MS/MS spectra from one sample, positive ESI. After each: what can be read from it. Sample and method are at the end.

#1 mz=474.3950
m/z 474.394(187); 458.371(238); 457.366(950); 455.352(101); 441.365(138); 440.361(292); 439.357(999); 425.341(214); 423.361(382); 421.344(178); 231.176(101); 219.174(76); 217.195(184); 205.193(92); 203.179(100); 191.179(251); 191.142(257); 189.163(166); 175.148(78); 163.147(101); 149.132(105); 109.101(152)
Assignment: Ion formula C30H52NO3+; adduct and structure open. (p = 0.99). Eluted at 11.9 min.
Fragment ions: m/z 474.394 C30H52NO3+ precursor; m/z 457.366 C30H49O3+ loss of NH3; m/z 439.357 C30H47O2+ loss of H2O + NH3; m/z 425.341 C29H45O2+ loss of CH7NO; m/z 421.344 C30H45O+ loss of 2 H2O + NH3; m/z 231.176 C16H23O+; m/z 219.174 C15H23O+; m/z 217.195 C16H25+; m/z 205.193 C15H25+; m/z 191.142 C13H19O+; m/z 175.148 C13H19+; m/z 109.101 C8H13+

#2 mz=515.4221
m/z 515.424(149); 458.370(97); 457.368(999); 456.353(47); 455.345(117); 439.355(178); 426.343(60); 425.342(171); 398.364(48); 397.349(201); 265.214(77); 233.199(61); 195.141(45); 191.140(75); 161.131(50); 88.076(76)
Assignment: Ion formula C32H55N2O3+; adduct and structure open. Another ion of the same compound would help confirm this. (p = 0.94). Eluted at 12.0 min.
Fragment ions: m/z 515.424 C32H55N2O3+ precursor; m/z 457.368 C30H49O3+ loss of C2H6N2; m/z 439.355 C30H47O2+ loss of C2H8N2O; m/z 425.342 C29H45O2+ loss of C3H10N2O; m/z 398.364 C24H48NO3+; m/z 397.349 C28H45O+; m/z 265.214 C17H29O2+; m/z 191.140 C8H19N2O3+; m/z 161.131 C12H17+; m/z 88.076 C4H10NO+

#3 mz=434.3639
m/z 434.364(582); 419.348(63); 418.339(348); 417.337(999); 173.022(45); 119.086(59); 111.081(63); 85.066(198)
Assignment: Tentative composition C27H48NO3+. (p = 0.55). Eluted at 12.1 min.
Fragment ions: m/z 434.364 C27H48NO3+ precursor; m/z 417.337 C27H45O3+ loss of NH3; m/z 119.086 C9H11+; m/z 111.081 C7H11O+; m/z 85.066 C5H9O+

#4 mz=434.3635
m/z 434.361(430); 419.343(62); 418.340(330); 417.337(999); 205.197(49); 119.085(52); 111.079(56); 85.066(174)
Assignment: Tentative composition C27H48NO3+. (p = 0.55). Eluted at 12.1 min.
Fragment ions: m/z 434.361 C27H48NO3+ precursor; m/z 417.337 C27H45O3+ loss of NH3; m/z 205.197 C15H25+; m/z 119.085 C9H11+; m/z 111.079 C7H11O+; m/z 85.066 C5H9O+

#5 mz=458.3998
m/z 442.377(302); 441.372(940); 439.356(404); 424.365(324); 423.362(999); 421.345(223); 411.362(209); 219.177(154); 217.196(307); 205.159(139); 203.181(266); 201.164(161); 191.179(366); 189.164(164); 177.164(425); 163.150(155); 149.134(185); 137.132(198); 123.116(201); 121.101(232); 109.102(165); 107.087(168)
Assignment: Likely formula C30H48O2 ([M+NH4]+, ion C30H52NO2+). (p = 0.97). Eluted at 12.1 min.
Fragment ions: m/z 441.372 C30H49O2+ loss of NH3; m/z 423.362 C30H47O+ loss of H2O + NH3; m/z 411.362 C29H47O+ loss of CH5NO; m/z 217.196 C16H25+; m/z 205.159 C14H21O+; m/z 201.164 C15H21+; m/z 109.102 C8H13+; m/z 107.087 C8H11+

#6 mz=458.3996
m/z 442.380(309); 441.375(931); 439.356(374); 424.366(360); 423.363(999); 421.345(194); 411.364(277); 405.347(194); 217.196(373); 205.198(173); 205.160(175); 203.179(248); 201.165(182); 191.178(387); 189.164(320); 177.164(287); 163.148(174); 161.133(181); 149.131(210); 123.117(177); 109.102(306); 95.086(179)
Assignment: Ion formula C30H52NO2+; adduct and structure open. (p = 1.00). Eluted at 12.1 min.
Fragment ions: m/z 441.375 C30H49O2+ loss of NH3; m/z 423.363 C30H47O+ loss of H2O + NH3; m/z 411.364 C29H47O+ loss of CH5NO; m/z 405.347 C30H45+ loss of 2 H2O + NH3; m/z 217.196 C16H25+; m/z 205.160 C14H21O+; m/z 201.165 C15H21+; m/z 161.133 C12H17+; m/z 109.102 C8H13+; m/z 95.086 C7H11+

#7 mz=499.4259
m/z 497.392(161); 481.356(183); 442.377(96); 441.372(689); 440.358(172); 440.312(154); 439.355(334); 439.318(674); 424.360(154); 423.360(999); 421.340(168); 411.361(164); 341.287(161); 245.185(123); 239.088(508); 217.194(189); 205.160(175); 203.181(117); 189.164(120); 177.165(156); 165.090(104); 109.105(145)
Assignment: Ion formula C32H55N2O2+; adduct and structure open. Another ion of the same compound would help confirm this. (p = 0.98). Eluted at 12.1 min.
Fragment ions: m/z 441.372 C30H49O2+ loss of C2H6N2; m/z 439.355 C30H47O2+ loss of C2H8N2; m/z 424.360 C29H46NO+ loss of C3H9NO; m/z 423.360 C30H47O+ loss of C2H8N2O; m/z 411.361 C29H47O+ loss of C3H8N2O; m/z 341.287 C24H37O+; m/z 217.194 C16H25+; m/z 205.160 C14H21O+; m/z 165.090 C10H13O2+

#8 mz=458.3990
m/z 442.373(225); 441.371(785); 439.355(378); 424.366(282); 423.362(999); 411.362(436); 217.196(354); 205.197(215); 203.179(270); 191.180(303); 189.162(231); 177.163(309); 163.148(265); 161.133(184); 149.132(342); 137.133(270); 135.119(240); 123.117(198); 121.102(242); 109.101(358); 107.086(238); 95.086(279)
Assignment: Likely formula C30H48O2 ([M+NH4]+, ion C30H52NO2+). (p = 0.95). Eluted at 12.1 min.
Fragment ions: m/z 441.371 C30H49O2+ loss of NH3; m/z 423.362 C30H47O+ loss of H2O + NH3; m/z 411.362 C29H47O+ loss of CH5NO; m/z 217.196 C16H25+; m/z 205.197 C15H25+; m/z 161.133 C12H17+; m/z 109.101 C8H13+; m/z 107.086 C8H11+; m/z 95.086 C7H11+

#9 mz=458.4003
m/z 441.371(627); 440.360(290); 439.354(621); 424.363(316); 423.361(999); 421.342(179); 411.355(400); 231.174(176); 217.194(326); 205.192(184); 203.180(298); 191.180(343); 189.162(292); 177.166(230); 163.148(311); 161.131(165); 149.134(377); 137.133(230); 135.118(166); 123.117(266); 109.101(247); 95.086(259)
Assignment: Likely formula C30H48O2 ([M+NH4]+, ion C30H52NO2+). (p = 0.95). Eluted at 12.2 min.
Fragment ions: m/z 441.371 C30H49O2+ loss of NH3; m/z 423.361 C30H47O+ loss of H2O + NH3; m/z 231.174 C16H23O+; m/z 217.194 C16H25+; m/z 205.192 C15H25+; m/z 161.131 C12H17+; m/z 109.101 C8H13+; m/z 95.086 C7H11+

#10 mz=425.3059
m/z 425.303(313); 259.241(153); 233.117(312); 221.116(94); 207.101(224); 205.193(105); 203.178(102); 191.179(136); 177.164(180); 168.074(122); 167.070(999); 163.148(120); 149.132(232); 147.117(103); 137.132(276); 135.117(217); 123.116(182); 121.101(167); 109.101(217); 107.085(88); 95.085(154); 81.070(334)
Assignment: Ion formula C28H41O3+; adduct and structure open. Class: Prenol lipids. (p = 1.00). Eluted at 12.2 min.
Possible structures for C28H40O3 [M+H]+ (probability): COC1=CC(=O)C(C)=C(CC=C(C)CCC=C(C)CCC=C(C)CCC=C(C)C)C1=O (26%); something else (74%)
Fragment ions: m/z 425.303 C28H41O3+ precursor; m/z 259.241 C19H31+; m/z 233.117 C14H17O3+; m/z 221.116 C13H17O3+; m/z 207.101 C12H15O3+; m/z 205.193 C15H25+; m/z 167.070 C9H11O3+; m/z 147.117 C11H15+; m/z 109.101 C8H13+; m/z 107.085 C8H11+; m/z 95.085 C7H11+; m/z 81.070 C6H9+

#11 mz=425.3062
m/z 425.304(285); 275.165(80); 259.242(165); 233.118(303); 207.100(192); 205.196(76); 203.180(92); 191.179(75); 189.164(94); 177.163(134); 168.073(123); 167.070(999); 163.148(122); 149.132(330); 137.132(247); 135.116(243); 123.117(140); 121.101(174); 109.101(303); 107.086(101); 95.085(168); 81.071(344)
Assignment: Ion formula C28H41O3+; adduct and structure open. Class: Prenol lipids. (p = 1.00). Eluted at 12.2 min.
Possible structures for C28H40O3 [M+H]+ (probability): COC1=CC(=O)C(C)=C(CC=C(C)CCC=C(C)CCC=C(C)CCC=C(C)C)C1=O (26%); something else (74%)
Fragment ions: m/z 425.304 C28H41O3+ precursor; m/z 275.165 C17H23O3+; m/z 259.242 C19H31+; m/z 233.118 C14H17O3+; m/z 207.100 C12H15O3+; m/z 205.196 C15H25+; m/z 167.070 C9H11O3+; m/z 109.101 C8H13+; m/z 107.086 C8H11+; m/z 95.085 C7H11+; m/z 81.071 C6H9+

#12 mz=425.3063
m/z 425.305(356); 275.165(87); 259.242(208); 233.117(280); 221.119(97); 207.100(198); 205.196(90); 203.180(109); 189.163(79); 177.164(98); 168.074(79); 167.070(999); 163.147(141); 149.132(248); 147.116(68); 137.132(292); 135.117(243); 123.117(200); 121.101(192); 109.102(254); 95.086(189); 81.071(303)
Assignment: Ion formula C28H41O3+; adduct and structure open. Class: Prenol lipids. (p = 1.00). Eluted at 12.2 min.
Possible structures for C28H40O3 [M+H]+ (probability): COC1=CC(=O)C(C)=C(CC=C(C)CCC=C(C)CCC=C(C)CCC=C(C)C)C1=O (26%); something else (74%)
Fragment ions: m/z 425.305 C28H41O3+ precursor; m/z 275.165 C17H23O3+; m/z 259.242 C19H31+; m/z 233.117 C14H17O3+; m/z 221.119 C13H17O3+; m/z 207.100 C12H15O3+; m/z 205.196 C15H25+; m/z 167.070 C9H11O3+; m/z 147.116 C11H15+; m/z 109.102 C8H13+; m/z 95.086 C7H11+; m/z 81.071 C6H9+

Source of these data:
Source: Euphorbia platyclada
MS platform: Maxis II q-TOF
Preparation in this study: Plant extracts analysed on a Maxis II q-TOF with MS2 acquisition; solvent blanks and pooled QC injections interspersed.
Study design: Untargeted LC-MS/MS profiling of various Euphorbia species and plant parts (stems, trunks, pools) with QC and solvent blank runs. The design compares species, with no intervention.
This injection: material: stem
Study: Various plant parts
